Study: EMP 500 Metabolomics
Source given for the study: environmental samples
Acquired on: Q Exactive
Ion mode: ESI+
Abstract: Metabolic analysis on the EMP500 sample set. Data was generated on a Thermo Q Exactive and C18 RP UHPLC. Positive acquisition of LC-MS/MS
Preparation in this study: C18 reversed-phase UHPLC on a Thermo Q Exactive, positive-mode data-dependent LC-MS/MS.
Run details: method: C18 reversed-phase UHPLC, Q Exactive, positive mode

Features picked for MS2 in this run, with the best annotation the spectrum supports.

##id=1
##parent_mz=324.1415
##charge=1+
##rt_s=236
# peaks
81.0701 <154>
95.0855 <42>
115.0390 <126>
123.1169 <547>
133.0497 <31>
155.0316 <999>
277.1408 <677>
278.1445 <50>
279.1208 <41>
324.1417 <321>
C14H23NNaO6+; most likely C14H23NO6 as [M+Na]+. No structure assigned. Class: Fatty Acyls. Confidence 0.97.
Peaks: 324.1417: C14H23NNaO6+ (precursor); 279.1208: C13H20NaO5+; 155.0316: C5H8NaO4+; 123.1169: C9H15+; 115.0390: C5H7O3+; 95.0855: C7H11+; 81.0701: C6H9+

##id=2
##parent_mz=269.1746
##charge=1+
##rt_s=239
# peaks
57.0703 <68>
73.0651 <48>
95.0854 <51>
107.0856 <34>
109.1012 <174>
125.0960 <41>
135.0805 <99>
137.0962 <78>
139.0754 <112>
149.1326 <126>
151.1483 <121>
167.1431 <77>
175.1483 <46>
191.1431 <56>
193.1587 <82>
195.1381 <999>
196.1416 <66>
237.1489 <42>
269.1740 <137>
C15H25O4+; most likely C15H24O4 as [M+H]+. No structure assigned. Confidence 0.91.
Peaks: 269.1740: C15H25O4+ (precursor); 237.1489: C14H21O3+; 195.1381: C12H19O2+; 193.1587: C13H21O+; 191.1431: C13H19O+; 175.1483: C13H19+; 167.1431: C11H19O+; 151.1483: C11H19+; 149.1326: C11H17+; 139.0754: C8H11O2+; 137.0962: C9H13O+; 135.0805: C9H11O+; 125.0960: C8H13O+; 109.1012: C8H13+; 95.0854: C7H11+; 73.0651: C4H9O+; 57.0703: C4H9+

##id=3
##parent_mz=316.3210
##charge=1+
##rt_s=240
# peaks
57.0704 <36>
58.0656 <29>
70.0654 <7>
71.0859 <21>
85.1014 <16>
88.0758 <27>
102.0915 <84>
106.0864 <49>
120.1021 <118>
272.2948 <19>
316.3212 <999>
Ion formula C19H42NO2+; adduct and structure open. Confidence 1.00.
Peaks: 316.3212: C19H42NO2+ (precursor); 272.2948: C17H38NO+; 85.1014: C6H13+; 71.0859: C5H11+; 57.0704: C4H9+
